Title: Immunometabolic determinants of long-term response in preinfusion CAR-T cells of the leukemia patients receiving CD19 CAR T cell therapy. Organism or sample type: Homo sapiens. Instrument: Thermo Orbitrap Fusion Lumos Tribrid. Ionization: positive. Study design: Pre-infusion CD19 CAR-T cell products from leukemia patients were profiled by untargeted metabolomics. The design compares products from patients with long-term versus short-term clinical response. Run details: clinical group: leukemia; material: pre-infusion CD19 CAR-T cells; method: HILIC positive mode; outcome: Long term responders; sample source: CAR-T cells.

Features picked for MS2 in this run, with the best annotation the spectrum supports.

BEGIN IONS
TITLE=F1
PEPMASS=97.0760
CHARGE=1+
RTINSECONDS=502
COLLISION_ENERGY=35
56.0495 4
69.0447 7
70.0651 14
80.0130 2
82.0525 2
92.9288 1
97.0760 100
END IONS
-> Ion formula C5H9N2+; adduct and structure open. (p = 1.00).
Annotated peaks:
  97.0760 C5H9N2+ (precursor)
  70.0651 C4H8N+
  69.0447 C3H5N2+
  56.0495 C3H6N+

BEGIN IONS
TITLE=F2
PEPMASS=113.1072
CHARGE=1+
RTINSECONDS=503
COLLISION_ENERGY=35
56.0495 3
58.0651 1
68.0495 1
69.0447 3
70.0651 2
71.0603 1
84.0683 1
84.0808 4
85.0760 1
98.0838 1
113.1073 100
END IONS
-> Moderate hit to 1,4-Diazabicyclo[2.2.2]octane, C1CN2CCN1CC2; C6H12N2 as [M+H]+. The formula is firmer than the structure.
Annotated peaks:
  113.1073 C6H13N2+ (precursor)
  84.0808 C5H10N+
  70.0651 C4H8N+
  58.0651 C3H8N+
  56.0495 C3H6N+

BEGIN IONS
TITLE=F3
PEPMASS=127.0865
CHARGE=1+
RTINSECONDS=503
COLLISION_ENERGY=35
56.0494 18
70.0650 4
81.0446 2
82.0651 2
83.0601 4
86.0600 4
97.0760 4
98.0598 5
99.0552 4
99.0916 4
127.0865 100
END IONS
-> Ion formula C6H11N2O+; adduct and structure open. (p = 1.00).
Annotated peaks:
  127.0865 C6H11N2O+ (precursor)
  99.0916 C5H11N2+
  99.0552 C4H7N2O+
  98.0598 C5H8NO+
  97.0760 C5H9N2+
  86.0600 C4H8NO+
  83.0601 C4H7N2+
  82.0651 C5H8N+
  81.0446 C4H5N2+
  70.0650 C4H8N+
  56.0494 C3H6N+

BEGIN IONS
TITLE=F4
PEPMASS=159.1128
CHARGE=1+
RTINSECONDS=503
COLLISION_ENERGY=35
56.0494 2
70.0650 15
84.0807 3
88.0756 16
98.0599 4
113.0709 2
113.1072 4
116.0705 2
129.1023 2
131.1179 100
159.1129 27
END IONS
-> Ion formula C7H15N2O2+; adduct and structure open. (p = 1.00).
Annotated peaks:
  159.1129 C7H15N2O2+ (precursor)
  131.1179 C6H15N2O+
  88.0756 C4H10NO+
  70.0650 C4H8N+

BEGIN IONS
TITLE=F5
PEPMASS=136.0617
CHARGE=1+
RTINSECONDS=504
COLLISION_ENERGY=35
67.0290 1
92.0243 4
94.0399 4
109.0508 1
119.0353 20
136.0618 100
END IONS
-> Putatively Adenine (C5H5N5, [M+H]+): Nc1ncnc2[nH]cnc12 Stereochemistry is not determined. Class: Organoheterocyclic compounds > Imidazopyrimidines.
Annotated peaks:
  136.0618 C5H6N5+ (precursor)
  119.0353 C5H3N4+
  109.0508 C4H5N4+
  94.0399 C4H4N3+
  92.0243 C4H2N3+
  67.0290 C3H3N2+

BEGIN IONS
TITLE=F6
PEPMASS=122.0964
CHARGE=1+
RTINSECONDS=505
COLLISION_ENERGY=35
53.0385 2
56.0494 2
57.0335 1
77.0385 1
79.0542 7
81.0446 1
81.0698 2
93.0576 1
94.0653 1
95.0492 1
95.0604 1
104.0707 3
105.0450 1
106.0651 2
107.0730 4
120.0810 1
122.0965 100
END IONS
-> Ion formula C8H12N+; adduct and structure open. Class: Pyridines and derivatives. (p = 1.00).
Annotated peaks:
  122.0965 C8H12N+ (precursor)
  107.0730 C7H9N+•
  106.0651 C7H8N+
  94.0653 C6H8N+
  81.0698 C6H9+
  79.0542 C6H7+
  77.0385 C6H5+
  56.0494 C3H6N+
  53.0385 C4H5+

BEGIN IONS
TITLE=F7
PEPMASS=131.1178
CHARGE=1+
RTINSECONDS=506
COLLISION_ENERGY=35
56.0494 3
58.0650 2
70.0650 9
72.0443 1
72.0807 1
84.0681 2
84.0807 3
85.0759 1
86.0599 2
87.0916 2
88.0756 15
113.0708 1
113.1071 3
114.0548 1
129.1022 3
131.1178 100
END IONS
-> Tentative: 1-Piperazineethanol (C6H14N2O, [M+H]+), OCCN1CCNCC1, or a close isomer. May be an in-source fragment of F4.
Annotated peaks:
  131.1178 C6H15N2O+ (precursor)
  113.1071 C6H13N2+
  88.0756 C4H10NO+
  84.0807 C5H10N+
  70.0650 C4H8N+
  58.0650 C3H8N+
  56.0494 C3H6N+

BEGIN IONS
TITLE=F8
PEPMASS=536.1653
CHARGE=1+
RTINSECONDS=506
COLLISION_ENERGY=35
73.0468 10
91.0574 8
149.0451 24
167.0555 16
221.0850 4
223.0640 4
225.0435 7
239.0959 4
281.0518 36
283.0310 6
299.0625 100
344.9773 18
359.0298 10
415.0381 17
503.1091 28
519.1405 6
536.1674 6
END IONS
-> Unknown.

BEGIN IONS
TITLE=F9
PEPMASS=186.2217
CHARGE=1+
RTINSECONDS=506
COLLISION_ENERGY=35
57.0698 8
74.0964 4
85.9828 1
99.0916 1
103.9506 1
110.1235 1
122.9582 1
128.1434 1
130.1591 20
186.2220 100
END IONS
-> Ion formula C12H28N+; adduct and structure open. Class: Organonitrogen compounds. (p = 1.00).
Annotated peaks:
  186.2220 C12H28N+ (precursor)
  130.1591 C8H20N+
  128.1434 C8H18N+
  74.0964 C4H12N+
  57.0698 C4H9+

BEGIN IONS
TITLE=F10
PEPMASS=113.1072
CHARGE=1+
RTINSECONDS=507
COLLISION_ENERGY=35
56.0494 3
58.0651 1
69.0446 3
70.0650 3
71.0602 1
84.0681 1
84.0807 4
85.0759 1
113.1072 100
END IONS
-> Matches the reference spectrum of 1,4-Diazabicyclo[2.2.2]octane. Formula C6H12N2, ion [M+H]+, structure C1CN2CCN1CC2. (Organoheterocyclic compounds > Diazinanes).
Annotated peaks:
  113.1072 C6H13N2+ (precursor)
  84.0807 C5H10N+
  70.0650 C4H8N+
  58.0651 C3H8N+
  56.0494 C3H6N+

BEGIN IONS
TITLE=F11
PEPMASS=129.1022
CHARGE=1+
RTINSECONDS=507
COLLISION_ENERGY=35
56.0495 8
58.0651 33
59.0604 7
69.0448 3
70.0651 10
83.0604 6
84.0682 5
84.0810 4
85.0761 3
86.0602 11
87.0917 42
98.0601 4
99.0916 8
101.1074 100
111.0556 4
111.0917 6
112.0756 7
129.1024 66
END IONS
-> Ion C6H13N2O+, likely [M+H]+ of C6H12N2O; structure open. (p = 0.98).
Annotated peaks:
  129.1024 C6H13N2O+ (precursor)
  112.0756 C6H10NO+
  111.0917 C6H11N2+
  101.1074 C5H13N2+
  99.0916 C5H11N2+
  87.0917 C4H11N2+
  86.0602 C4H8NO+
  83.0604 C4H7N2+
  70.0651 C4H8N+
  59.0604 C2H7N2+
  58.0651 C3H8N+
  56.0495 C3H6N+
Ranked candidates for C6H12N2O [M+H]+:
  4-methylpiperazine-1-carbaldehyde, CN1CCN(C=O)CC1: 0.35
  1-Acetylpiperazine, CC(=O)N1CCNCC1: 0.04
  none of these: 0.61

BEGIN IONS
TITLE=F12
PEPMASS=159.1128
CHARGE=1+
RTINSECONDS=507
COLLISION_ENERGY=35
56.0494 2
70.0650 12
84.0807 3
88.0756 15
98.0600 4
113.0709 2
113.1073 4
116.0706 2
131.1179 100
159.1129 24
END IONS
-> Ion formula C7H15N2O2+; adduct and structure open. Class: Diazinanes. (p = 1.00).
Annotated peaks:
  159.1129 C7H15N2O2+ (precursor)
  131.1179 C6H15N2O+
  113.1073 C6H13N2+
  88.0756 C4H10NO+
  70.0650 C4H8N+

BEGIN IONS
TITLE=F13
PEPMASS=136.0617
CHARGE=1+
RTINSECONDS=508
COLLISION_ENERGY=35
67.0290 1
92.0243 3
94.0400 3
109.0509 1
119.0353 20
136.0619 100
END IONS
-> Neutral formula C5H5N5 ([M+H]+); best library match Adenine, SMILES Nc1ncnc2[nH]cnc12.
Annotated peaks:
  136.0619 C5H6N5+ (precursor)
  119.0353 C5H3N4+
  109.0509 C4H5N4+
  94.0400 C4H4N3+
  92.0243 C4H2N3+
  67.0290 C3H3N2+

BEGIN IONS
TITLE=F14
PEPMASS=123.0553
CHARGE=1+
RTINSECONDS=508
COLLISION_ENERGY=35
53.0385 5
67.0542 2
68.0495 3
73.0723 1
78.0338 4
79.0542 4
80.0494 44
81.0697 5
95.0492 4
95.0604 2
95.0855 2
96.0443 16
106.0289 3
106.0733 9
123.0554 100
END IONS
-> Level 3: C6H6N2O | [M+H]+ | Nicotinamide or isomer | NC(=O)c1cccnc1.
Annotated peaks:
  123.0554 C6H7N2O+ (precursor)
  106.0289 C6H4NO+
  96.0443 C5H6NO+
  80.0494 C5H6N+
  78.0338 C5H4N+
  68.0495 C4H6N+
  53.0385 C4H5+

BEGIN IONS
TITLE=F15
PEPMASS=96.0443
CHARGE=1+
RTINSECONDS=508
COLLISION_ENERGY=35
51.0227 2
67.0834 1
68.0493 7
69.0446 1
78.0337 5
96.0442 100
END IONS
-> Ion formula C5H6NO+; adduct and structure open. Possibly formed in the source. (p = 1.00).
Annotated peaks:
  96.0442 C5H6NO+ (precursor)
  78.0337 C5H4N+
  68.0493 C4H6N+
  51.0227 C4H3+

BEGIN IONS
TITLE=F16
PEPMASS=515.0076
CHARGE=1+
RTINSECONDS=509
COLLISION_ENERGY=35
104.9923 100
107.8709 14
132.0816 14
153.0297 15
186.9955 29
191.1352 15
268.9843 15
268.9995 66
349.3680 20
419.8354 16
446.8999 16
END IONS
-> Unknown.

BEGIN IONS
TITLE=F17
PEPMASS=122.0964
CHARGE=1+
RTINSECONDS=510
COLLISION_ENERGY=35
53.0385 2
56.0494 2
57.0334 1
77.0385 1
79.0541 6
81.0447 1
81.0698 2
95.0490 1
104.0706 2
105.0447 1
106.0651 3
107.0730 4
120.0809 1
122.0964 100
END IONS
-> Ion formula C8H12N+; adduct and structure open. Class: Pyridines and derivatives. (p = 1.00).
Annotated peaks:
  122.0964 C8H12N+ (precursor)
  107.0730 C7H9N+•
  106.0651 C7H8N+
  81.0698 C6H9+
  79.0541 C6H7+
  77.0385 C6H5+
  56.0494 C3H6N+
  53.0385 C4H5+

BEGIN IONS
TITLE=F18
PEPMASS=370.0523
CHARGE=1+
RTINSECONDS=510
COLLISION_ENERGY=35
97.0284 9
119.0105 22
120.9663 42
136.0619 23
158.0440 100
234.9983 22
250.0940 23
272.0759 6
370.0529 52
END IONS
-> C10H14N5O7P, seen as [M+Na]+. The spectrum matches adenosine 5'-monophosphate, C1(O)C(COP(=O)(O)O)OC(n2cnc3c(N)ncnc32)C1O (MSI level 2). Regioisomers cannot be ruled out by MS2.
Annotated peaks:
  370.0529 C10H14N5NaO7P+ (precursor)
  136.0619 C5H6N5+ protonated adenine
  119.0105 C5H4NaO2+
  97.0284 C5H5O2+

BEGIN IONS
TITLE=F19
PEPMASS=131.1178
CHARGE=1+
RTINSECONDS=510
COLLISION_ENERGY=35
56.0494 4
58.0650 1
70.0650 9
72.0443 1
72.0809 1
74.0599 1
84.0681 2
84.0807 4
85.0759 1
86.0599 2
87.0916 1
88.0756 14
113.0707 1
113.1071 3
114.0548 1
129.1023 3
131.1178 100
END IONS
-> Formula C6H14N2O, ion [M+H]+. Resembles 1-Piperazineethanol (OCCN1CCNCC1) but not peak for peak; possibly an isomer.
Annotated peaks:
  131.1178 C6H15N2O+ (precursor)
  113.1071 C6H13N2+
  88.0756 C4H10NO+
  84.0807 C5H10N+
  70.0650 C4H8N+
  58.0650 C3H8N+
  56.0494 C3H6N+

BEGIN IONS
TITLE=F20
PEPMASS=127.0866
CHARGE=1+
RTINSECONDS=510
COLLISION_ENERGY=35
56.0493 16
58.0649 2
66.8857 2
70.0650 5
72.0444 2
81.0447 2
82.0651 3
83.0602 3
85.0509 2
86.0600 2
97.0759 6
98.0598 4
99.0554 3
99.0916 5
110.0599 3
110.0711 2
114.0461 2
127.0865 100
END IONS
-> Ion formula C6H11N2O+; adduct and structure open. (p = 1.00).
Annotated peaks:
  127.0865 C6H11N2O+ (precursor)
  110.0599 C6H8NO+
  99.0916 C5H11N2+
  99.0554 C4H7N2O+
  98.0598 C5H8NO+
  97.0759 C5H9N2+
  86.0600 C4H8NO+
  83.0602 C4H7N2+
  82.0651 C5H8N+
  81.0447 C4H5N2+
  72.0444 C3H6NO+
  70.0650 C4H8N+
  58.0649 C3H8N+
  56.0493 C3H6N+

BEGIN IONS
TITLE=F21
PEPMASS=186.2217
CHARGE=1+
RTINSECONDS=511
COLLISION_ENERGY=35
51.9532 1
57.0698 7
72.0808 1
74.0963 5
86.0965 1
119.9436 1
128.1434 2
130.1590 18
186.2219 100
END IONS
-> Neutral formula C12H27N ([M+H]+); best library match Tributylamine, SMILES CCCCN(CCCC)CCCC.
Annotated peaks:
  186.2219 C12H28N+ (precursor)
  130.1590 C8H20N+
  128.1434 C8H18N+
  86.0965 C5H12N+
  74.0963 C4H12N+
  72.0808 C4H10N+
  57.0698 C4H9+

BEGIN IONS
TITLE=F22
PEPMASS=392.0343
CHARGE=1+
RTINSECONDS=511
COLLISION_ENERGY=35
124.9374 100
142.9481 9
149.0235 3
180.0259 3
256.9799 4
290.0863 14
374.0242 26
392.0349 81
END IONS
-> No annotation.

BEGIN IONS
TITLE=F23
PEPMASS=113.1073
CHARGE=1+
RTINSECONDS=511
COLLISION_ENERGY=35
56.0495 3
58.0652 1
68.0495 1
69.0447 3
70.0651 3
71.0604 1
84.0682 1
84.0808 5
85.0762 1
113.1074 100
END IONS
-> Tentative: 1,4-Diazabicyclo[2.2.2]octane (C6H12N2, [M+H]+), C1CN2CCN1CC2, or a close isomer.
Annotated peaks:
  113.1074 C6H13N2+ (precursor)
  84.0808 C5H10N+
  70.0651 C4H8N+
  58.0652 C3H8N+
  56.0495 C3H6N+

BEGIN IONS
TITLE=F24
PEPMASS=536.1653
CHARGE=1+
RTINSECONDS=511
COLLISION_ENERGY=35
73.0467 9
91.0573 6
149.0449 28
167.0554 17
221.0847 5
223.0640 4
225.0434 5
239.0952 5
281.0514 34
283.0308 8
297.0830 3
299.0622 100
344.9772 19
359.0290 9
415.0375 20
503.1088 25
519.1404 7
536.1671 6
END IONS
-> Unassigned.

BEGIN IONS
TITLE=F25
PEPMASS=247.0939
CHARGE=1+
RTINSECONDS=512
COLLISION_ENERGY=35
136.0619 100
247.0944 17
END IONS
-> Ion formula C10H11N6O2+; adduct and structure open. (p = 0.95).
Annotated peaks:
  247.0944 C10H11N6O2+ (precursor)
  136.0619 C5H6N5+
Ranked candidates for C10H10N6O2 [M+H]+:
  Nc1ncnc2c1ncn2C1CCC(=O)NC1=O (in silico): 0.09
  O=C1CCC(C(=O)Nc2ncnc3nc[nH]c23)N1 (in silico): 0.06
  none of these: 0.85

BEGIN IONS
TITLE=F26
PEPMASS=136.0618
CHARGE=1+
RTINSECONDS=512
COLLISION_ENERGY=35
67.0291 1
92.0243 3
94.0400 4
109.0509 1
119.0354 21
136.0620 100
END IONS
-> Neutral formula C5H5N5 ([M+H]+); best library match Adenine, SMILES Nc1ncnc2[nH]cnc12. Co-elutes with F25, which gives this ion as a fragment: possibly formed in the source.
Annotated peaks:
  136.0620 C5H6N5+ (precursor)
  119.0354 C5H3N4+
  109.0509 C4H5N4+
  94.0400 C4H4N3+
  92.0243 C4H2N3+
  67.0291 C3H3N2+

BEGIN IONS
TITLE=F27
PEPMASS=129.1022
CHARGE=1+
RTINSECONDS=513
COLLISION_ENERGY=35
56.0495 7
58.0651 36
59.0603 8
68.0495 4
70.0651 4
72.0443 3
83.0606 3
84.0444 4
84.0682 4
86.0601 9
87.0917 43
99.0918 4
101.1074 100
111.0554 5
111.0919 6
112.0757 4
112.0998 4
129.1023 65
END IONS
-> Ion C6H13N2O+, likely [M+H]+ of C6H12N2O; structure open. (p = 0.98).
Annotated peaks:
  129.1023 C6H13N2O+ (precursor)
  112.0757 C6H10NO+
  111.0919 C6H11N2+
  101.1074 C5H13N2+
  99.0918 C5H11N2+
  87.0917 C4H11N2+
  86.0601 C4H8NO+
  84.0444 C4H6NO+
  70.0651 C4H8N+
  68.0495 C4H6N+
  59.0603 C2H7N2+
  58.0651 C3H8N+
  56.0495 C3H6N+
Ranked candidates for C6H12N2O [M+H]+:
  4-methylpiperazine-1-carbaldehyde, CN1CCN(C=O)CC1: 0.35
  1-Acetylpiperazine, CC(=O)N1CCNCC1: 0.04
  none of these: 0.61

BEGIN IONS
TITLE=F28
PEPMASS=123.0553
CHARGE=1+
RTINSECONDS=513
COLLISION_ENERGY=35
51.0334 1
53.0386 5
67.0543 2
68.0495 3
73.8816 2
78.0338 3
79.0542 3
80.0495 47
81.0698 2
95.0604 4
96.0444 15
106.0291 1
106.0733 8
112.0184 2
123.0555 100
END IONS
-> Neutral formula C6H6N2O ([M+H]+); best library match Nicotinamide, SMILES NC(=O)c1cccnc1. Compound class: Pyridines and derivatives.
Annotated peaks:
  123.0555 C6H7N2O+ (precursor)
  106.0291 C6H4NO+
  96.0444 C5H6NO+
  80.0495 C5H6N+
  78.0338 C5H4N+
  68.0495 C4H6N+
  53.0386 C4H5+

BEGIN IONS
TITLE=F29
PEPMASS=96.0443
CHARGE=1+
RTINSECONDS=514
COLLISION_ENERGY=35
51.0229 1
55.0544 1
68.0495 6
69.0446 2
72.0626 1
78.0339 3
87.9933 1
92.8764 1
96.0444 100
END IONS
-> Ion formula C5H6NO+; adduct and structure open. Possibly formed in the source. (p = 1.00).
Annotated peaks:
  96.0444 C5H6NO+ (precursor)
  78.0339 C5H4N+
  68.0495 C4H6N+
  51.0229 C4H3+
